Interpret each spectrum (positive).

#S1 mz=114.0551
- 55.018 9% C3H3O+ (C2H5NO lost)
- 58.029 7% C2H4NO+ (C3H4O lost)
- 59.050 6% C3H7O+ (C2HNO lost)
- 68.050 43% C4H6N+ (CH2O2 lost)
- 68.997 6% C3HO2+ (C2H7N lost)
- 69.034 9% C4H5O+ (CH3NO lost)
- 69.070 30%
- 70.065 11% C4H8N+ (CO2 lost)
- 79.055 20%
- 82.029 31% C4H4NO+ (CH4O lost)
- 86.060 52% C4H8NO+ (CO lost)
- 86.072 25%
- 87.044 15% C4H7O2+ (HCN lost)
- 87.092 7%
- 96.045 14% C5H6NO+ (H2O lost)
- 96.081 16%
- 96.938 18%
- 97.012 7%
- 97.028 14% C5H5O2+ (NH3 lost)
- 97.065 9%
- 114.054 100% C5H8NO2+ precursor
Result: Likely formula C5H7NO2 ([M+H]+, ion C5H8NO2+). RT = 11 s Energy setting: 32.

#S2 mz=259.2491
- 54.059 3%
- 72.081 4% C4H10N+ (C9H21N3O lost)
- 84.081 33% C5H10N+ (C8H21N3O lost)
- 110.072 4% C5H8N3+ (C8H23NO lost)
- 112.112 99% C7H14N+ (C6H17N3O lost)
- 114.092 10% C6H12NO+ (C7H19N3 lost)
- 127.124 8% C7H15N2+ (C6H16N2O lost)
- 129.139 100% C7H17N2+ (C6H14N2O lost)
- 129.160 6%
- 136.906 5%
- 140.997 3%
- 155.013 3%
- 164.901 11%
- 167.154 5% C10H19N2+ (C3H12N2O lost)
- 173.034 7%
- 174.888 3%
- 176.057 3%
- 183.045 10%
- 185.060 29%
- 185.165 49% C10H21N2O+ (C3H10N2 lost)
- 187.077 4%
- 202.913 12%
- 230.909 5%
- 241.239 39% C13H29N4+ (H2O lost)
- 257.126 14%
- 259.247 29% C13H31N4O+ precursor
Result: Likely formula C13H30N4O ([M+H]+, ion C13H31N4O+). RT = 27 s Energy setting: 32.
Chance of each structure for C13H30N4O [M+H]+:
CC(=O)CNCCCNCCCCNCCCN 0.44
N-[3-[4-(3-aminopropylamino)butylamino]propyl]propanamide, CCC(=O)NCCCNCCCCNCCCN (in silico) 0.04
not listed 0.52

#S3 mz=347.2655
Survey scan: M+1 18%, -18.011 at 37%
- 58.065 3%
- 72.081 4% C4H10N+
- 76.034 3%
- 84.081 70% C5H10N+
- 98.097 8% C6H12N+
- 103.124 4%
- 110.097 5% C7H12N+
- 112.112 67% C7H14N+
- 127.123 26% C7H15N2+
- 129.139 100% C7H17N2+
- 153.139 9% C9H17N2+ (C7H18N2O4 lost)
- 155.153 4%
- 158.166 4%
- 201.123 14% C9H17N2O3+ (C7H18N2O lost)
- 218.954 3%
- 227.222 20% C12H27N4+ (C4H8O4 lost)
- 239.223 24% C13H27N4+ (C3H8O4 lost)
- 241.201 3%
- 255.172 8%
- 257.235 3%
- 273.182 9% C13H25N2O4+ (C3H10N2 lost)
- 293.231 13%
- 311.245 6% C16H31N4O2+ (2 H2O lost)
- 329.255 44% C16H33N4O3+ (H2O lost)
- 347.266 30% C16H35N4O4+ precursor
Result: The ion is C16H35N4O4+. RT = 27 s Energy setting: 32.
Chance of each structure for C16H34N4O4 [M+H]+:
OCC(O)C(O)C(O)C1=NCCCNCCCCNCCCNC1 (in silico) 0.15
not listed 0.85

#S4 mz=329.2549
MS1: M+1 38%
- 58.065 4% C3H8N+
- 72.081 7% C4H10N+
- 84.081 72% C5H10N+
- 85.075 5% C4H9N2+
- 89.086 4%
- 98.096 9% C6H12N+
- 98.985 18%
- 110.071 9% C5H8N3+
- 112.112 66% C7H14N+
- 113.072 6% C5H9N2O+
- 127.123 13% C7H15N2+
- 129.103 10% C6H13N2O+
- 129.139 100% C7H17N2+
- 155.154 5% C9H19N2+ (C7H14N2O3 lost)
- 158.083 4%
- 201.123 30% C9H17N2O3+ (C7H16N2 lost)
- 219.151 7%
- 239.223 12% C13H27N4+ (C3H6O3 lost)
- 241.203 7% C12H25N4O+ (C4H8O2 lost)
- 255.171 7% C13H23N2O3+ (C3H10N2 lost)
- 293.234 12% C16H29N4O+ (2 H2O lost)
- 311.246 8%
- 329.255 73% C16H33N4O3+ precursor
Result: Ion formula probably C16H33N4O3+. Co-elutes with S3, which gives this ion as a fragment: possibly formed in the source. RT = 27 s Energy setting: 32.

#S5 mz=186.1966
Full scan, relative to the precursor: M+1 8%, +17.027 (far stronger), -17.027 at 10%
- 70.066 1%
- 84.081 6% C5H10N+ (C5H14N2 lost)
- 84.960 2%
- 96.963 3%
- 112.112 100% C7H14N+ (C3H10N2 lost)
- 126.936 1%
- 129.139 14% C7H17N2+ (C3H7N lost)
- 172.992 1%
- 186.197 15% C10H24N3+ precursor
Result: Likely formula C10H23N3 ([M+H]+, ion C10H24N3+). RT = 28 s Energy setting: 32.

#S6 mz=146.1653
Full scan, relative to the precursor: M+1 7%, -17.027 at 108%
- 58.066 6% C3H8N+ (C4H12N2 lost)
- 61.897 1%
- 72.081 100% C4H10N+ from *CCCCN
- 75.092 7% C3H11N2+ (C4H9N lost)
- 84.081 4%
- 112.112 41%
- 129.139 21% C7H17N2+ (NH3 lost)
- 146.166 20% C7H20N3+ precursor
Result: Level 2: spermidine | C7H19N3 | [M+H]+ | NCCCCNCCCN A positional isomer or stereoisomer could give the same spectrum. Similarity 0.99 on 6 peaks. RT = 29 s Energy setting: 32.

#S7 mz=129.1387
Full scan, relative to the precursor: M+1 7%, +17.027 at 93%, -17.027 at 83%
- 58.065 7% C3H8N+ (C4H9N lost)
- 72.081 15% C4H10N+ (C3H7N lost)
- 82.928 2%
- 84.081 18% C5H10N+ (C2H7N lost)
- 84.944 3%
- 100.939 2%
- 112.112 100% C7H14N+ (NH3 lost)
- 113.115 1%
- 129.139 57% C7H17N2+ precursor
Result: The ion is C7H17N2+. Possibly formed in the source. RT = 29 s Energy setting: 32.

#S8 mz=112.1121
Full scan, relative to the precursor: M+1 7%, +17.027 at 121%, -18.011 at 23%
- 55.055 2% C4H7+ (C3H7N lost)
- 58.065 1%
- 70.065 2% C4H8N+ (C3H6 lost)
- 84.081 18% C5H10N+ (C2H4 lost)
- 112.112 100% C7H14N+ precursor
Result: The ion is C7H14N+. Possibly formed in the source. RT = 29 s Energy setting: 32.

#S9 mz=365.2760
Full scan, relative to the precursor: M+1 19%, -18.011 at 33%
- 72.081 4%
- 84.081 62% C5H10N+
- 84.960 3%
- 98.097 6% C6H12N+
- 112.112 79% C7H14N+
- 127.123 19% C7H15N2+
- 129.106 9%
- 129.139 100% C7H17N2+
- 153.139 8% C9H17N2+
- 156.078 3%
- 186.923 7%
- 201.124 8%
- 203.224 5% C10H27N4+ (C6H10O5 lost)
- 214.917 32%
- 227.223 33% C12H27N4+ (C4H10O5 lost)
- 232.928 20%
- 239.223 22% C13H27N4+ (C3H10O5 lost)
- 250.940 4%
- 255.171 5% C13H23N2O3+ (C3H14N2O2 lost)
- 257.235 3%
- 273.181 4% C13H25N2O4+ (C3H12N2O lost)
- 291.191 13%
- 293.233 10%
- 311.243 7%
- 329.254 30% C16H33N4O3+ (2 H2O lost)
- 346.910 6%
- 347.266 12% C16H35N4O4+ (H2O lost)
- 365.277 34% C16H37N4O5+ precursor
Result: Likely formula C16H36N4O5 ([M+H]+, ion C16H37N4O5+). RT = 29 s Energy setting: 32.

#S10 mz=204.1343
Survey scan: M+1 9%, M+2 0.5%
- 84.081 100% C5H10N+ (C3H8N2O3 lost)
- 101.107 3% C5H13N2+ (C3H5NO3 lost)
- 112.112 6%
- 113.116 8%
- 129.102 22% C6H13N2O+ (C2H5NO2 lost)
- 129.138 8%
- 130.087 1% C6H12NO2+ (C2H6N2O lost)
- 130.142 12%
- 147.113 1% C6H15N2O2+ (C2H3NO lost)
- 170.081 2%
- 186.123 1%
- 187.069 1%
- 187.108 31% C8H15N2O3+ (NH3 lost)
- 204.135 32% C8H18N3O3+ precursor
Result: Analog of Lysyl-serine (NCCCCC(N)C(=O)NC(CO)C(=O)O); mass difference -30.0106, -CH2O. Formula C8H17N3O3, [M+H]+. The scaffold is a hypothesis. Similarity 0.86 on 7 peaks. RT = 31 s Energy setting: 32.

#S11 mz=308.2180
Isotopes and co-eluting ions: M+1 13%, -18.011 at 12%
- 70.065 6% C4H8N+
- 72.081 52% C4H10N+
- 84.081 36% C5H10N+
- 98.096 12% C6H12N+
- 101.108 6% C5H13N2+
- 112.112 56% C7H14N+ (C6H16N2O5 lost)
- 127.123 9% C7H15N2+ (C6H15NO5 lost)
- 129.139 39% C7H17N2+ (C6H13NO5 lost)
- 146.166 7% C7H20N3+ (C6H10O5 lost)
- 153.138 7% C9H17N2+ (C4H13NO5 lost)
- 158.081 6% C7H12NO3+ (C6H18N2O2 lost)
- 170.165 24% C9H20N3+ (C4H10O5 lost)
- 176.092 7% C7H14NO4+ (C6H16N2O lost)
- 182.164 10% C10H20N3+ (C3H10O5 lost)
- 198.114 7%
- 200.176 6% C10H22N3O+ (C3H8O4 lost)
- 201.123 9%
- 202.106 6%
- 216.124 22% C10H18NO4+ (C3H12N2O lost)
- 221.149 8% C9H21N2O4+ (C4H9NO lost)
- 234.133 14%
- 254.187 15% C13H24N3O2+ (3 H2O lost)
- 254.920 7%
- 272.197 81% C13H26N3O3+ (2 H2O lost)
- 280.899 7%
- 290.208 69% C13H28N3O4+ (H2O lost)
- 298.908 5%
- 308.218 100% C13H30N3O5+ precursor
Result: Likely formula C13H29N3O5 ([M+H]+, ion C13H30N3O5+). RT = 31 s Energy setting: 32.

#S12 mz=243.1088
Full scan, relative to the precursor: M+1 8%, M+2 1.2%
- 68.983 1%
- 83.060 2%
- 84.960 3%
- 86.993 1%
- 93.045 2%
- 110.071 100% C5H8N3+ (C4H7NO4 lost)
- 114.987 2%
- 138.066 5% C6H8N3O+ (C3H7NO3 lost)
- 156.077 6% C6H10N3O2+ (C3H5NO2 lost)
- 180.914 4%
- 198.925 6%
- 225.098 23% C9H13N4O3+ (H2O lost)
- 243.109 23% C9H15N4O4+ precursor
Result: The ion is C9H15N4O4+. RT = 32 s Energy setting: 32.

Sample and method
Organism or sample type: Homo sapiens
MS platform: Thermo Q Exactive HF-X Orbitrap
Clinical group: low semen quality
Birth outcome: Not-live birth
Material: seminal plasma
This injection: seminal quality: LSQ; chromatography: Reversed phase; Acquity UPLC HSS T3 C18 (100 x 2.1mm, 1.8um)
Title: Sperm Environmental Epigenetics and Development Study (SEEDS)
